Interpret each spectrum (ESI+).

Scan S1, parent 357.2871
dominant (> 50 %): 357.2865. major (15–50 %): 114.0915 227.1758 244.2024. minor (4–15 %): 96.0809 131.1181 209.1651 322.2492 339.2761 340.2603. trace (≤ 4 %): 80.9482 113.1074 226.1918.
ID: Likely formula C18H36N4O3 ([M+H]+, ion C18H37N4O3+). RT 0.7 min.
Peak assignments: 96.0809 C6H10N+; 113.1074 C6H13N2+; 114.0915 C6H12NO+; 131.1181 C6H15N2O+; 209.1651 C12H21N2O+; 226.1918 C12H24N3O+; 227.1758 C12H23N2O2+; 244.2024 C12H26N3O2+; 322.2492 C18H32N3O2+; 339.2761 C18H35N4O2+; 340.2603 C18H34N3O3+; 357.2865 precursor
Ranked candidates for C18H36N4O3 [M+H]+: 21% NCCCCCC(=O)NCCCCCC(=O)NCCCCCC(N)=O (in silico); 79% none of these

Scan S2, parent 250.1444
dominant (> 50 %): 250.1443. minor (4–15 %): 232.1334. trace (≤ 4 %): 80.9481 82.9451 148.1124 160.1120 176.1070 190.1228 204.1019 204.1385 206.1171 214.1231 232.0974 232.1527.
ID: The ion is C14H20NO3+. RT 0.7 min.
Peak assignments: 148.1124 C10H14N+; 160.1120 C11H14N+; 176.1070 C11H14NO+; 190.1228 C12H16NO+; 204.1019 C12H14NO2+; 204.1385 C13H18NO+; 206.1171 C12H16NO2+; 214.1231 C14H16NO+; 232.1334 C14H18NO2+; 250.1443 precursor

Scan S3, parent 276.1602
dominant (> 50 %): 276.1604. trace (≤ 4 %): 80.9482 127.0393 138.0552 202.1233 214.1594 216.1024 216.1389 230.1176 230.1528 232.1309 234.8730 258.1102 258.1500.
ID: The ion is C16H22NO3+. RT 0.8 min.
Peak assignments: 127.0393 C6H7O3+; 138.0552 C7H8NO2+; 202.1233 C13H16NO+; 214.1594 C15H20N+; 216.1024 C13H14NO2+; 216.1389 C14H18NO+; 230.1176 C14H16NO2+; 258.1500 C16H20NO2+; 276.1604 precursor
Ranked candidates for C16H21NO3 [M+H]+: 11% Annotine, CC12CC34C5CCCN3CC=CC4(O)C1CC5OC2=O; 4% O=C1CC2=C(CCCN3CCC4=CCC(O)CC423)CO1; 3% Annotinine, CC1CC23C4CCCN2CC2OC2C13C1CC4OC1=O; 82% none of these

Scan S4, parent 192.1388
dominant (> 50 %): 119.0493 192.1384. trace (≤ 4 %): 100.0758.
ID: The ion is C12H18NO+. Class: Benzene and substituted derivatives. RT 0.8 min.
Peak assignments: 100.0758 C5H10NO+; 119.0493 C8H7O+; 192.1384 precursor

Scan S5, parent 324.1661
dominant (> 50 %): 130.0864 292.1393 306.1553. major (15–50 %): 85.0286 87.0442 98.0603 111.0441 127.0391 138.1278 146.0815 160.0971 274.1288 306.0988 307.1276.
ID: The ion is C13H26NO8+. RT 0.9 min.
Peak assignments: 85.0286 C4H5O2+; 87.0442 C4H7O2+; 98.0603 C5H8NO+; 111.0441 C6H7O2+; 127.0391 C6H7O3+; 130.0864 C6H12NO2+; 138.1278 C9H16N+; 146.0815 C6H12NO3+; 160.0971 C7H14NO3+; 274.1288 C12H20NO6+; 292.1393 C12H22NO7+; 306.1553 C13H24NO7+

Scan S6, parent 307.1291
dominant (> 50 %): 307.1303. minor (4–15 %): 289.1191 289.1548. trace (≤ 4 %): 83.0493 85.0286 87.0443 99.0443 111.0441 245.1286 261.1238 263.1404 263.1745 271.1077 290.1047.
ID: The ion is C15H19N2O5+. RT 1.1 min.
Peak assignments: 83.0493 C5H7O+; 85.0286 C4H5O2+; 87.0443 C4H7O2+; 99.0443 C5H7O2+; 111.0441 C6H7O2+; 245.1286 C14H17N2O2+; 261.1238 C14H17N2O3+; 271.1077 C15H15N2O3+; 289.1191 C15H17N2O4+; 307.1303 precursor

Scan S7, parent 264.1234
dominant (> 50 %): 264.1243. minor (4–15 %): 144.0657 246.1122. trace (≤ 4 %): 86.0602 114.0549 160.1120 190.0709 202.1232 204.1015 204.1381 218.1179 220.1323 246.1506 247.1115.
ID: The ion is C14H18NO4+. RT 1.2 min.
Peak assignments: 86.0602 C4H8NO+; 114.0549 C5H8NO2+; 144.0657 C6H10NO3+; 160.1120 C11H14N+; 202.1232 C13H16NO+; 204.1015 C12H14NO2+; 218.1179 C13H16NO2+; 246.1122 C14H16NO3+; 264.1243 precursor

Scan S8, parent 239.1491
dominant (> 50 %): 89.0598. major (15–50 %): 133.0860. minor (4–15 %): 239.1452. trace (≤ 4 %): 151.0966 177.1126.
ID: The ion is C10H23O6+. RT 1.3 min.
Peak assignments: 89.0598 C4H9O2+; 133.0860 C6H13O3+

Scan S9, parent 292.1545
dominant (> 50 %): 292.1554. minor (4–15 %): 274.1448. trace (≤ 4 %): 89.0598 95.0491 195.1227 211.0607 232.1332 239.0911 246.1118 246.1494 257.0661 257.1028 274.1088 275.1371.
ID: The ion is C16H22NO4+. RT 1.3 min.
Peak assignments: 95.0491 C6H7O+; 232.1332 C14H18NO2+; 246.1118 C14H16NO3+; 246.1494 C15H20NO2+; 274.1448 C16H20NO3+; 292.1554 precursor
Ranked candidates for C16H21NO4 [M+H]+: 17% 4-cyano-4-(3,4-dimethoxyphenyl)-5-methylhexanoic acid, COc1ccc(C(C#N)(CCC(=O)O)C(C)C)cc1OC; 83% none of these

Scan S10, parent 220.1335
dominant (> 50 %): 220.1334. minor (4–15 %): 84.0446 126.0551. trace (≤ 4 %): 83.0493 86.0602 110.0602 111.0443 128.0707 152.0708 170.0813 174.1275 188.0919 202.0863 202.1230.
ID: The ion is C13H18NO2+. RT 1.3 min.
Peak assignments: 83.0493 C5H7O+; 84.0446 C4H6NO+; 86.0602 C4H8NO+; 110.0602 C6H8NO+; 111.0443 C6H7O2+; 126.0551 C6H8NO2+; 128.0707 C6H10NO2+; 152.0708 C8H10NO2+; 174.1275 C12H16N+; 202.1230 C13H16NO+; 220.1334 precursor

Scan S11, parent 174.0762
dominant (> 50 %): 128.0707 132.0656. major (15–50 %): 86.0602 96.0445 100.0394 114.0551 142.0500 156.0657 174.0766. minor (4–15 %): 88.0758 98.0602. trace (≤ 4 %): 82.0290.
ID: Likely formula C7H11NO4 ([M+H]+, ion C7H12NO4+). Class: Carboxylic acids and derivatives. RT 1.3 min.
Peak assignments: 86.0602 C4H8NO+; 88.0758 C4H10NO+; 96.0445 C5H6NO+; 98.0602 C5H8NO+; 100.0394 C4H6NO2+; 114.0551 C5H8NO2+; 128.0707 C6H10NO2+; 132.0656 C5H10NO3+; 142.0500 C6H8NO3+; 156.0657 C7H10NO3+; 174.0766 precursor

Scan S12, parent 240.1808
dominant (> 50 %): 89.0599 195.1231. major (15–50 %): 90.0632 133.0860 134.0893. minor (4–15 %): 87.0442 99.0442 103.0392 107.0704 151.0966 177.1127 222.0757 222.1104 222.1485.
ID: Likely formula C10H22O5 ([M+NH4]+, ion C10H26NO5+). RT 1.3 min.
Peak assignments: 87.0442 C4H7O2+; 89.0599 C4H9O2+; 99.0442 C5H7O2+; 103.0392 C4H7O3+; 107.0704 C4H11O3+; 151.0966 C6H15O4+; 177.1127 C8H17O4+; 195.1231 C8H19O5+
Ranked candidates for C10H22O5 [M+NH4]+: 43% 3,6,9,12-Tetraoxatetradecan-1-ol, CCOCCOCCOCCOCCO; 57% none of these

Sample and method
Source given for the study: environmental samples
Instrument: Q Exactive
Preparation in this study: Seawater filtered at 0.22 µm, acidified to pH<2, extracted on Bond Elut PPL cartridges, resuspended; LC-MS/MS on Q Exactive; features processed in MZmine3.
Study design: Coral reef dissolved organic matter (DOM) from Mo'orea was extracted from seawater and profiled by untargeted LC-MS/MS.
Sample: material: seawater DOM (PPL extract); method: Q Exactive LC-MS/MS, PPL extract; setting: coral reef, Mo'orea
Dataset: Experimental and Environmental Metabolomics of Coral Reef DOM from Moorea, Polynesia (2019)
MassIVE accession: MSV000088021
